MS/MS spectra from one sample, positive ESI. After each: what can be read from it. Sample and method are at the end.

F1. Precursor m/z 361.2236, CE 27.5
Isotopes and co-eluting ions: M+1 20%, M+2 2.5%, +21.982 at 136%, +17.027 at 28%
57.0708 (4, C4H9+ (*CCCC)), 129.0187 (100, C5H5O4+), 139.0030 (2), 147.0291 (2), 157.0136 (7, C6H5O5+), 185.0814 (43, C9H13O4+ (C9H20O3 lost)), 189.0762 (4), 217.0709 (1), 245.1390 (6)
Which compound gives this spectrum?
Tributyl citrate, C18H32O7, [M+H]+, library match (level 2). SMILES CCCCOC(=O)CC(O)(CC(=O)OCCCC)C(=O)OCCCC. It comes off at 1 s.

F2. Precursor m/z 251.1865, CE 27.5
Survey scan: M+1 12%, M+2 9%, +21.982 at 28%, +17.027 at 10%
57.0344 (7, C3H5O+ (C9H22O4 lost)), 57.0708 (12, C4H9+ (C8H18O5 lost)), 59.0501 (100, C3H7O+ (C9H20O4 lost)), 69.0707 (5, C5H9+ (C7H18O5 lost)), 75.0448 (6, C3H7O2+ (C9H20O3 lost)), 81.0707 (8, C6H9+ (C6H18O5 lost)), 83.0863 (9, C6H11+ (C6H16O5 lost)), 89.0604 (41, C4H9O2+ (C8H18O3 lost)), 93.0706 (7, C7H9+ (C5H18O5 lost)), 95.0498 (7, C6H7O+ (C6H20O4 lost)), 95.0862 (9, C7H11+ (C5H16O5 lost)), 98.9849 (21), 101.0967 (44, C6H13O+ (C6H14O4 lost)), 107.0862 (7, C8H11+ (C4H16O5 lost)), 109.1016 (6, C8H13+ (C4H14O5 lost)), 117.0915 (18, C6H13O2+ (C6H14O3 lost)), 121.1017 (8, C9H13+ (C3H14O5 lost)), 133.0863 (8, C6H13O3+ (C6H14O2 lost)), 149.1176 (6, C7H17O3+ (C5H10O2 lost)), 153.0703 (13), 159.0421 (8), 233.0365 (9)
What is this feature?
Likely formula C12H26O5 ([M+H]+, ion C12H27O5+). Estimated probability 0.98. It comes off at 3 s.

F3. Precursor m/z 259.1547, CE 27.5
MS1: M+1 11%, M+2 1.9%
57.0708 (5, C4H9+), 68.9979 (1), 96.9639 (1), 111.0083 (2), 129.0187 (100, C5H5O4+ (C8H18O lost)), 129.0549 (1), 154.9695 (1), 185.0813 (4, C9H13O4+ (C4H10O lost)), 189.0762 (4, C8H13O5+ (C5H10 lost)), 259.1524 (8, C13H23O5+ precursor)
Identity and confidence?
Likely formula C13H22O5 ([M+H]+, ion C13H23O5+). Estimated probability 0.97. It comes off at 4 s.
Ranked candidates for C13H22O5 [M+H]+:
  bis(2-methylpropyl) 3-oxopentanedioate, CC(C)COC(=O)CC(=O)CC(=O)OCC(C)C (7%)
  dibutyl 3-oxopentanedioate, CCCCOC(=O)CC(=O)CC(=O)OCCCC (7%)
  dibutyl 2-acetylpropanedioate, CCCCOC(=O)C(C(C)=O)C(=O)OCCCC (6%)
  bis(2-methylpropyl) 2-acetylpropanedioate, CC(=O)C(C(=O)OCC(C)C)C(=O)OCC(C)C (5%)
  other (75%)

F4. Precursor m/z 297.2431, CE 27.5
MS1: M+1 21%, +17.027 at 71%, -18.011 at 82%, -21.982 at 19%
57.0708 (63, C4H9+), 67.0551 (44, C5H7+), 69.0707 (38, C5H9+), 71.0864 (46, C5H11+), 81.0705 (82, C6H9+), 83.0863 (29, C6H11+), 85.1019 (36, C6H13+), 90.9774 (32), 95.0861 (100, C7H11+), 96.9625 (28), 96.9653 (34), 97.0655 (34, C6H9O+), 98.9197 (29), 107.0862 (36, C8H11+ (C10H22O3 lost)), 109.1018 (71, C8H13+ (C10H20O3 lost)), 121.1017 (59, C9H13+ (C9H20O3 lost)), 135.1170 (54, C10H15+ (C8H18O3 lost)), 153.1278 (29, C10H17O+ (C8H16O2 lost)), 164.9210 (32), 166.9170 (33), 261.2221 (34, C18H29O+ (2 H2O lost)), 279.2328 (69, C18H31O2+ (H2O lost))
What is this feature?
Composition C18H33O3+; not identified further. Estimated probability 0.99. It comes off at 5 s.

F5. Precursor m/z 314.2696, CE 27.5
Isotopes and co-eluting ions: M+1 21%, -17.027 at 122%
57.0708 (32, C4H9+), 65.9971 (100, C3NO+), 71.0865 (12, C5H11+), 81.0707 (27, C6H9+), 89.0607 (13), 90.0558 (38, C3H8NO2+), 90.9773 (15), 91.0550 (55, C7H7+), 92.0583 (29), 93.0704 (13, C7H9+), 95.0862 (38, C7H11+), 96.9637 (46), 103.0395 (22, C4H7O3+), 103.0763 (13, C5H11O2+), 107.0863 (12, C8H11+), 109.1020 (21, C8H13+), 121.1017 (30, C9H13+ (C9H23NO3 lost)), 132.1023 (12, C6H14NO2+ (C12H22O lost)), 133.0865 (15), 135.1178 (14, C10H15+ (C8H21NO3 lost)), 149.0239 (24), 279.2326 (47, C18H31O2+ (H2O + NH3 lost))
What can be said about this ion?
Composition C18H36NO3+; not identified further. Estimated probability 1.00. It comes off at 8 s.

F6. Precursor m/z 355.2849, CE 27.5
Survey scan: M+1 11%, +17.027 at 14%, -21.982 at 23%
57.0708 (100, C4H9+), 67.0551 (29, C5H7+), 69.0707 (28, C5H9+), 71.0864 (41, C5H11+), 81.0707 (64, C6H9+), 82.9456 (22), 83.0863 (34, C6H11+), 85.1019 (25, C6H13+), 90.9774 (29), 95.0862 (60, C7H11+), 96.9638 (37), 97.1018 (28, C7H13+), 103.0760 (42, C5H11O2+), 104.0792 (15), 109.1019 (34, C8H13+), 119.0860 (14, C9H11+), 127.1123 (28, C8H15O+), 145.1232 (18, C8H17O2+), 147.1172 (15, C11H15+), 164.9210 (40), 245.2275 (14, C18H29+ (C3H10O4 lost)), 355.2835 (56, C21H39O4+ precursor)
Annotation?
Composition C21H39O4+; not identified further. Estimated probability 1.00. It comes off at 8 s.

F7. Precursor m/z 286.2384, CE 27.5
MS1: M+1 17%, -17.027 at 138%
57.0708 (17, C4H9+), 71.0864 (13, C5H11+), 80.9485 (21), 81.0706 (19, C6H9+), 83.0863 (10, C6H11+), 85.1019 (16, C6H13+), 95.0862 (17, C7H11+ (C9H21NO3 lost)), 96.9622 (14), 96.9652 (14), 112.0535 (10), 121.1017 (12, C9H13+ (C7H19NO3 lost)), 131.0860 (10, C10H11+ (C6H21NO3 lost)), 141.1276 (15, C9H17O+ (C7H15NO2 lost)), 155.1434 (14, C10H19O+ (C6H13NO2 lost)), 164.9209 (32), 166.9168 (14), 215.1802 (16, C16H23+ (H9NO3 lost)), 223.2062 (13, C15H27O+ (CH5NO2 lost)), 226.1808 (23, C13H24NO2+ (C3H8O lost)), 233.1904 (21, C16H25O+ (2 H2O + NH3 lost)), 251.2012 (100, C16H27O2+ (H2O + NH3 lost)), 269.2118 (17, C16H29O3+ (NH3 lost))
Best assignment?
Composition C16H32NO3+; not identified further. Estimated probability 0.94. It comes off at 9 s.

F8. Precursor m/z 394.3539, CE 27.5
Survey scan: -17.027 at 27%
50.9236 (13), 57.0142 (14), 57.0708 (16, C4H9+), 71.0864 (31, C5H11+), 80.9486 (28), 85.1019 (15, C6H13+), 86.0860 (11), 89.0605 (100), 90.9774 (14), 96.9638 (65), 107.0708 (27, C4H11O3+), 133.0865 (91), 149.1176 (27, C7H17O3+), 164.9212 (43), 177.1125 (26), 194.9802 (15), 195.1232 (95, C8H19O5+ (C13H29N lost)), 222.0250 (12), 224.8757 (16), 251.0483 (15), 270.2270 (13)
Which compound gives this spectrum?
Likely formula C21H44O5 ([M+NH4]+, ion C21H48NO5+). Likely class: Organooxygen compounds. Estimated probability 0.92. It comes off at 11 s.
Ranked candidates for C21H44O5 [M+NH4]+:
  2-[2-[2-(2-tridecoxyethoxy)ethoxy]ethoxy]ethanol, CCCCCCCCCCCCCOCCOCCOCCOCCO (13%)
  CCCCCCCCCCCC(C)OCCOCCOCCOCCO (in silico) (4%)
  other (83%)

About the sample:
Species: Homo sapiens
Instrument: Thermo Q Exactive Orbitrap
Study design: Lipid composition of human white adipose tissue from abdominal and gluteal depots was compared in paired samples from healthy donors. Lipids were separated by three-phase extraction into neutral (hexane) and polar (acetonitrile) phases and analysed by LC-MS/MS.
Material: adipose tissue
Clinical group: healthy
Extract: acetonitrile phase (polar lipids)
Run details: chromatography: Reversed phase; Thermo Accucore C18 (150 x 2.1mm,2.6um); sample source: Gluteal WAT
Project: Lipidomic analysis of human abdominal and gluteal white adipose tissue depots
